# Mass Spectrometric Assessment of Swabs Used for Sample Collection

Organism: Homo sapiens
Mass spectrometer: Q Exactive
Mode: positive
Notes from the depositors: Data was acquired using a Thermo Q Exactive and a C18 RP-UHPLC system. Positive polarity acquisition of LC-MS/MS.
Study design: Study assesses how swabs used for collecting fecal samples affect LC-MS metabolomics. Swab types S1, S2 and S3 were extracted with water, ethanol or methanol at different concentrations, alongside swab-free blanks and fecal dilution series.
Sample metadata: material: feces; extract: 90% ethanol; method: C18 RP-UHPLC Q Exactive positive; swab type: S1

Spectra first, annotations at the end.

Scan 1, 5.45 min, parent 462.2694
79.0546 17 C6H7+
81.0701 35 C6H9+
89.0597 20 C4H9O2+
91.0545 15 C7H7+
93.0698 16 C7H9+
95.0492 53 C6H7O+
95.0856 24 C7H11+
105.0701 22 C8H9+
107.0857 22 C8H11+
109.0649 9 C7H9O+
117.0700 10 C9H9+
119.0857 23 C9H11+
121.1017 20 C9H13+
123.0805 12 C8H11O+
131.0854 23 C10H11+
133.1012 27
135.1174 11 C10H15+
145.1011 32 C11H13+
147.1170 100 C11H15+
149.0962 9 C10H13O+
159.1172 9 C12H15+
161.1330 13 C12H17+
163.1486 21 C12H19+
171.1382 18 C10H19O2+
187.1483 74 C14H19+
205.1590 68 C14H21O+
265.1800 41 C16H25O3+ (loss of C6H15NO6)
325.1996 27
Scan 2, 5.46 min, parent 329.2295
67.0547 4 C5H7+
69.0702 3 C5H9+
71.0495 2 C4H7O+
79.0545 7 C6H7+
81.0701 12 C6H9+
83.0857 1
85.0651 1 C5H9O+
89.0598 3 C4H9O2+
90.0629 1
91.0544 1
93.0700 13 C7H9+
95.0856 7 C7H11+
97.0648 1
99.0442 1 C5H7O2+
105.0700 1 C8H9+
107.0856 15 C8H11+
109.1012 3 C8H13+
119.0856 1
121.1014 9 C9H13+
123.1166 1
134.0888 1
135.1163 1 C10H15+ (loss of C6H19NaO5)
147.1173 1
149.1327 18 C11H17+ (loss of C5H17NaO5)
150.1361 1
329.2300 100 C16H34NaO5+ precursor
Scan 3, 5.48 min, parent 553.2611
79.0545 14 C6H7+
81.0701 18 C6H9+
85.0650 16 C5H9O+
91.0543 13 C7H7+
93.0699 18 C7H9+
95.0856 15 C7H11+
105.0700 14 C8H9+
107.0856 14 C8H11+
117.0699 21 C9H9+
119.0859 18 C9H11+
129.0701 9 C10H9+
131.0857 31 C10H11+
133.1013 15
143.0856 11 C11H11+
145.1013 20 C11H13+
147.1172 9 C11H15+
157.1013 33 C12H13+
171.1170 23 C13H15+
173.1327 92 C13H17+
213.1640 25 C16H21+
231.1748 17 C16H23O+
253.1565 14 C16H22NaO+
313.1773 21 C18H26NaO3+
373.1988 35 C20H30NaO5+ (loss of C6H12O6)
433.2200 46 C22H34NaO7+ (loss of C4H8O4)
493.2415 73 C24H38NaO9+ (loss of C2H4O2)
494.2449 9
553.2620 100 C26H42NaO11+ precursor
Scan 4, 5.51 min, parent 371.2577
81.0702 5 C6H9+
89.0598 79
95.0858 7 C7H11+
105.0700 7 C8H9+
107.0856 6 C8H11+
109.1015 7 C8H13+
119.0856 9 C9H11+
121.1008 5 C9H13+
131.0859 3
133.0863 34
133.1013 8
145.1014 31 C11H13+
147.1170 86 C11H15+
159.1174 5 C12H15+
161.1327 8 C12H17+
165.1276 13 C11H17O+
177.1124 5
199.1483 13 C15H19+ (loss of C9H16O3)
211.1487 8 C16H19+ (loss of C8H16O3)
213.1641 6 C16H21+ (loss of C8H14O3)
307.2411 14 C23H31+ (loss of CH2O2 + H2O)
325.2529 100 C23H33O+ (loss of CH2O2)
326.2561 10
335.2388 8
353.2478 18 C24H33O2+ (loss of H2O)
371.2596 45 C24H35O3+ precursor
Scan 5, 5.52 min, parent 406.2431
55.0548 3
67.0546 13 C5H7+
69.0703 5 C5H9+
79.0546 12 C6H7+
81.0700 18 C6H9+
83.0858 5 C6H11+
85.0650 5 C5H9O+
89.0599 4
93.0700 37 C7H9+
95.0856 10 C7H11+
107.0857 40 C8H11+
109.1012 4
121.1012 23 C9H13+
133.1013 4
134.1046 3
147.1167 3
149.1327 100 C11H17+
150.1366 7
167.1441 3
189.1641 5 C14H21+
190.1674 10
209.1538 11 C13H21O2+ (loss of C6H15NO6)
269.1745 11 C15H25O4+ (loss of C4H11NO4)
287.1624 4
329.1955 4
347.1833 7
Scan 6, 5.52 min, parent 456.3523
57.0704 21 C4H9+
69.0702 3
71.0858 36 C5H11+
73.0651 9 C4H9O+
81.0702 8 C6H9+
87.0442 6 C4H7O2+
89.0598 100 C4H9O2+
93.0702 7 C7H9+
95.0856 8 C7H11+
105.0698 6 C8H9+
113.1326 6 C8H17+
113.9637 9
119.0857 8 C9H11+
131.0860 3
133.0859 43
135.1169 3
157.1595 3
165.0910 18 C10H13O2+
177.1128 11
191.1801 3
351.1293 3
369.1401 11
387.1521 3
439.3261 6 C22H47O8+ (loss of NH3)
Scan 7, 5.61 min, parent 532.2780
57.0704 29 C4H9+
71.0859 34 C5H11+
73.0286 4 C3H5O2+
73.0651 8 C4H9O+
83.0857 5 C6H11+
85.1013 37 C6H13+
89.0598 94 C4H9O2+
99.0077 4
99.0441 12 C5H7O2+
99.1169 4
107.0703 7 C4H11O3+
133.0860 24
135.0112 3
143.0340 100 C6H7O4+
145.0496 81 C6H9O4+
151.0966 19 C6H15O4+
177.1124 5
179.0010 4 C5H7O5S+
195.1228 23 C8H19O5+
206.9960 16 C6H7O6S+
225.0067 84 C6H9O7S+
229.2164 11 C14H29O2+
251.0220 4
291.2528 5 C16H35O4+
335.2792 11 C18H39O5+ (loss of C4H7NO6S)
357.0851 3
375.0954 4
447.3468 5
Scan 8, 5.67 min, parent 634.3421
79.0545 17 C6H7+
81.0701 18 C6H9+
85.0649 19 C5H9O+
89.0598 19 C4H9O2+
91.0543 12 C7H7+
93.0700 18 C7H9+
95.0492 14 C6H7O+
95.0856 24 C7H11+
105.0699 18 C8H9+
107.0855 18 C8H11+
117.0699 17 C9H9+
119.0856 19 C9H11+
129.0699 14 C10H9+
131.0856 27 C10H11+
133.1013 18
143.0857 20 C11H11+
145.1013 28 C11H13+
157.1013 28 C12H13+
159.1170 17 C12H15+
169.1012 13 C13H13+
171.1168 15 C13H15+
173.1325 12 C13H17+
183.1169 38 C14H15+
197.1325 22 C15H17+
199.1483 77 C15H19+
239.1796 36 C18H23+
257.1900 100 C18H25O+
317.2111 14 C20H29O3+
Scan 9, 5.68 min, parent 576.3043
57.0704 34 C4H9+
71.0859 42 C5H11+
73.0287 4 C3H5O2+
73.0651 8 C4H9O+
83.0857 4 C6H11+
85.1013 44 C6H13+
89.0598 100 C4H9O2+
99.0441 14 C5H7O2+
99.1168 4 C7H15+
107.0704 3
117.0910 5 C6H13O2+
133.0861 33
135.0110 5 C4H7O3S+
141.1639 4 C10H21+
143.0341 89 C6H7O4+
145.0497 70 C6H9O4+
151.0966 4 C6H15O4+
177.1123 8
179.0011 5 C5H7O5S+
185.1898 5 C12H25O+
195.1229 13 C8H19O5+
206.9960 19 C6H7O6S+
225.0067 66 C6H9O7S+
229.2164 10 C14H29O2+
239.1491 13 C10H23O6+
335.2794 6 C18H39O5+
379.3060 8 C20H43O6+ (loss of C4H7NO6S)
447.3469 3
Scan 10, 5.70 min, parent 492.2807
67.0547 8 C5H7+
69.0703 5 C5H9+
71.0496 5 C4H7O+
79.0544 10 C6H7+
81.0701 20 C6H9+
85.0651 4
89.0598 4
91.0543 19 C7H7+
93.0700 18 C7H9+
95.0857 19 C7H11+
105.0700 24 C8H9+
107.0856 14 C8H11+
109.1014 8 C8H13+
119.0857 45 C9H11+
121.1012 11 C9H13+
133.1013 40
134.1043 4
145.1013 3
147.1170 24 C11H15+
159.1170 4
173.1326 3
175.1483 100 C13H19+
176.1517 12
215.1799 3
216.1828 6
235.1696 19 C15H23O2+
295.1907 9 C17H27O4+ (loss of C6H15NO6)
355.2121 6 C19H31O6+ (loss of C4H11NO4)
Scan 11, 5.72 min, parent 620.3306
57.0704 33 C4H9+
71.0858 40 C5H11+
73.0286 4
73.0651 9 C4H9O+
83.0857 3
85.1013 40 C6H13+
89.0598 100 C4H9O2+
99.0076 4
99.0441 16 C5H7O2+
99.1168 4 C7H15+
117.0911 6 C6H13O2+
133.0860 34
135.0111 4 C4H7O3S+
141.1639 4 C10H21+
143.0340 86 C6H7O4+
145.0496 64 C6H9O4+
177.1122 12
179.0007 5 C5H7O5S+
185.1900 4 C12H25O+
206.9959 19 C6H7O6S+
225.0066 63 C6H9O7S+
229.2163 10 C14H29O2+
239.1487 5 C10H23O6+
251.0222 3
273.2422 4
283.1751 6 C12H27O7+
423.3319 5 C22H47O7+ (loss of C4H7NO6S)
447.3480 3
Scan 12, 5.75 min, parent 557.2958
67.0546 14 C5H7+
79.0545 17 C6H7+
81.0701 19 C6H9+
89.0599 18 C4H9O2+
91.0544 15 C7H7+
93.0699 22 C7H9+
95.0493 23 C6H7O+
95.0856 21 C7H11+
105.0700 22 C8H9+
107.0855 16 C8H11+
117.0700 24 C9H9+
119.0856 24 C9H11+
129.0699 19 C10H9+
131.0857 39 C10H11+
133.1013 20
143.0858 25 C11H11+
145.1013 33 C11H13+
147.1168 15 C11H15+
157.1014 36 C12H13+
159.1169 24 C12H15+
171.1168 15 C13H15+
171.1382 27 C10H19O2+
173.1326 28 C13H17+
183.1172 26 C14H15+
197.1327 16 C15H17+
199.1485 100 C15H19+
239.1796 24 C18H23+
257.1900 39 C18H25O+
Scan 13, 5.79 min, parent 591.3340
55.0546 2 C4H7+
57.0704 2 C4H9+
67.0546 2 C5H7+
71.0495 3 C4H7O+
73.0289 2 C3H5O2+
79.0543 6 C6H7+
81.0335 6 C5H5O+
81.0700 4 C6H9+
83.0492 5 C5H7O+
87.0443 6 C4H7O2+
89.0598 28 C4H9O2+
91.0543 4 C7H7+
93.0701 4 C7H9+
95.0493 4 C6H7O+
95.0858 3 C7H11+
97.0648 2 C6H9O+
105.0697 4 C8H9+
107.0855 3 C8H11+
117.0701 2 C9H9+
119.0855 2 C9H11+
121.1014 3 C9H13+
131.0854 6 C10H11+
133.0860 14
133.1015 4
159.1171 4 C12H15+
177.1124 2
273.1853 5 C18H25O2+
591.3360 100 C27H52NaO12+ precursor
Scan 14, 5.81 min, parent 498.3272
57.0703 3
73.0287 10 C3H5O2+
81.0701 4 C6H9+
89.0598 3
91.0544 4
93.0699 3
95.0856 4 C7H11+
105.0700 6 C8H9+
107.0857 3
119.0857 12 C9H11+
133.1013 7
147.1170 4
171.1382 100 C10H19O2+
172.1415 5
175.1483 22 C13H19+
176.1517 7
437.2133 7
438.2169 5
Scan 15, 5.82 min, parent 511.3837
57.0704 19 C4H9+
67.0545 6 C5H7+
71.0859 26 C5H11+
73.0287 4
73.0651 8 C4H9O+
81.0700 4
83.0496 3
85.1013 22 C6H13+
87.0443 9 C4H7O2+
89.0599 100 C4H9O2+
95.0859 4
101.0596 13 C5H9O2+
119.0859 4
133.0860 44
171.1383 15 C10H19O2+
177.1123 10
447.3433 5
451.2265 3
Scan 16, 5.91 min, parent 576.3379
79.0544 21 C6H7+
81.0701 33 C6H9+
85.0650 27 C5H9O+
89.0599 30 C4H9O2+
91.0543 19 C7H7+
93.0700 32 C7H9+
95.0856 43 C7H11+
105.0700 30 C8H9+
107.0856 26 C8H11+
109.1014 20 C8H13+
119.0856 40 C9H11+
121.1012 27 C9H13+
131.0856 34 C10H11+
133.1013 47
143.0860 18 C11H11+
145.1013 54 C11H13+
147.1169 37 C11H15+
159.1170 45 C12H15+
161.1326 18 C12H17+
171.1171 32 C13H15+
173.1328 22 C13H17+
185.1325 51 C14H17+
199.1488 25 C15H19+
201.1640 100 C15H21+
241.1953 74 C18H25+
259.2057 69 C18H27O+
319.2271 36 C20H31O3+
379.2481 23 C22H35O5+ (loss of C6H15NO6)
Scan 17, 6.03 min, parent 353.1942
67.0546 22 C5H7+
69.0702 8 C5H9+
79.0544 9 C6H7+
81.0702 30 C6H9+
89.0599 25 C4H9O2+
91.0543 8 C7H7+
93.0702 18 C7H9+
95.0857 61 C7H11+
105.0701 17 C8H9+
107.0857 15 C8H11+
109.1016 29 C8H13+
119.0857 19 C9H11+
121.1014 18 C9H13+
133.1013 16
135.1168 9 C10H15+
145.1015 12 C11H13+
147.1166 10 C11H15+
149.1329 8 C11H17+
151.1122 16 C10H15O+
151.1482 20 C11H19+
159.1168 12 C12H15+ (loss of C5H15NaO6)
175.1484 20 C13H19+ (loss of C4H11NaO6)
177.1279 9 C12H17O+ (loss of C5H13NaO5)
215.1788 15 C16H23+ (loss of CH7NaO6)
233.1903 17 C16H25O+ (loss of CH5NaO5)
293.1728 69 C15H26NaO4+ (loss of C2H4O2)
293.2094 12
353.1938 100 C17H30NaO6+ precursor
Scan 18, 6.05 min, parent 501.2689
67.0546 10 C5H7+
69.0702 10 C5H9+
79.0545 9 C6H7+
81.0701 8 C6H9+
91.0543 10 C7H7+
93.0700 9 C7H9+
95.0856 29 C7H11+
105.0699 8 C8H9+
107.0856 19 C8H11+
109.1013 4
117.0699 20 C9H9+
119.0856 15 C9H11+
121.1013 5 C9H13+
131.0856 19 C10H11+
133.1013 7
135.1170 4 C10H15+
145.1013 44 C11H13+
159.1170 22 C12H15+
173.1326 9 C13H17+
199.1690 3
201.1639 100 C15H21+
202.1672 7
Scan 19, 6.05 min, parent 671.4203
79.0545 3
81.0702 4
87.0443 6 C4H7O2+
89.0599 13 C4H9O2+
95.0857 4
103.0391 12 C4H7O3+
133.0860 7
199.1695 100 C12H23O2+
200.1728 5
Scan 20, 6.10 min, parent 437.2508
67.0546 5 C5H7+
79.0545 3 C6H7+
81.0701 11 C6H9+
89.0599 5 C4H9O2+
93.0700 5 C7H9+
95.0494 3 C6H7O+
95.0856 11 C7H11+
98.9843 6
105.0701 4 C8H9+
107.0857 6 C8H11+
109.1014 8 C8H13+
119.0854 4 C9H11+
121.1012 6 C9H13+
123.1169 4 C9H15+
133.1015 5
135.1167 7 C10H15+
147.1173 5 C11H15+
149.1329 3 C11H17+
161.1328 5 C12H17+
175.1484 4 C13H19+
199.1694 29 C12H23O2+
217.1958 6 C16H25+
257.1881 8 C16H26NaO+ (loss of C6H12O6)
317.2088 35 C18H30NaO3+ (loss of C4H8O4)
318.2131 3
377.2304 59 C20H34NaO5+ (loss of C2H4O2)
378.2341 6
437.2514 100 C22H38NaO7+ precursor

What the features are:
1 (462.2694): Ion C22H40NO9+, likely [M+NH4]+ of C22H36O9; structure open. Class: Carboxylic acids and derivatives.
2 (329.2295): Ion C16H34NaO5+, likely [M+Na]+ of C16H34O5; structure open. Another ion of the same compound would help confirm this.
3 (553.2611): Ion C26H42NaO11+, likely [M+Na]+ of C26H42O11; structure open.
4 (371.2577): Composition C24H35O3+; not identified further.
Candidates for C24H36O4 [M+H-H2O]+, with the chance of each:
3,12-Diketocholanic acid, CC(CCC(=O)O)C1CCC2C3CCC4CC(=O)CCC4(C)C3CC(=O)C12C: 0.26
none of these: 0.74
5 (406.2431): Ion C19H36NO8+, likely [M+NH4]+ of C19H32O8; structure open. Class: Carboxylic acids and derivatives.
6 (456.3523): Ion C22H50NO8+, likely [M+NH4]+ of C22H46O8; structure open. Class: Organooxygen compounds.
Candidates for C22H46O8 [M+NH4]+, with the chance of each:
CCCCCCCCOCCOCCOCCOCCOCCOCCOCCO: 0.37
CCCCC(CC)COCCOCCOCCOCCOCCOCCOCCO: 0.04
none of these: 0.59
7 (532.2780): Ion C22H46NO11S+, likely [M+NH4]+ of C22H42O11S; structure open. Class: Fatty Acyls.
8 (634.3421): Ion C30H52NO13+, likely [M+NH4]+ of C30H48O13; structure open.
9 (576.3043): Ion C24H50NO12S+, likely [M+NH4]+ of C24H46O12S; structure open.
10 (492.2807): Ion C23H42NO10+, likely [M+NH4]+ of C23H38O10; structure open. Class: Carboxylic acids and derivatives.
11 (620.3306): Ion C26H54NO13S+, likely [M+NH4]+ of C26H50O13S; structure open. Class: Fatty Acyls.
Candidates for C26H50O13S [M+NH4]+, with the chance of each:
CCCCCCCCCCOCCOCCOCCOCCOCCOCCOC(=O)C(CC(=O)O)S(=O)(=O)O (in silico): 0.06
CCCCCCCCCCOCCOCCOCCOCCOCCOCCOC(=O)CC(C(=O)O)S(=O)(=O)O (in silico): 0.05
none of these: 0.89
12 (557.2958): Ion C28H45O11+, likely [M+H]+ of C28H44O11; structure open.
13 (591.3340): Ion C27H52NaO12+, likely [M+Na]+ of C27H52O12; structure open. Class: Carboxylic acids and derivatives. Another ion of the same compound would help confirm this.
14 (498.3272): Ion C23H48NO10+, likely [M+NH4]+ of C23H44O10; structure open. Class: Carboxylic acids and derivatives.
Candidates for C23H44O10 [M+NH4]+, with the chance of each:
CCCCCCCC(=O)OCCOCCOCCOCCOCCOCCOCC(=O)OC: 0.18
CCCCCCCC(=O)OCCOCCOCCOCCOCCOCCOCCC(=O)O: 0.11
CCCCC(CC)C(=O)OCCOCCOCCOCCOCCOCCOCCC(=O)O: 0.10
none of these: 0.61
15 (511.3837): Ion C26H55O9+, likely [M+H]+ of C26H54O9; structure open. Class: Organooxygen compounds.
Candidates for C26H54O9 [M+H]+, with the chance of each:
CCCCCCCCCCOCCOCCOCCOCCOCCOCCOCCOCCO: 0.43
none of these: 0.57
16 (576.3379): Ion C28H50NO11+, likely [M+NH4]+ of C28H46O11; structure open.
17 (353.1942): Ion C17H30NaO6+, likely [M+Na]+ of C17H30O6; structure open.
18 (501.2689): Ion formula probably C25H41O10+.
19 (671.4203): Composition C32H63O14+; not identified further.
20 (437.2508): Ion C22H38NaO7+, likely [M+Na]+ of C22H38O7; structure open.
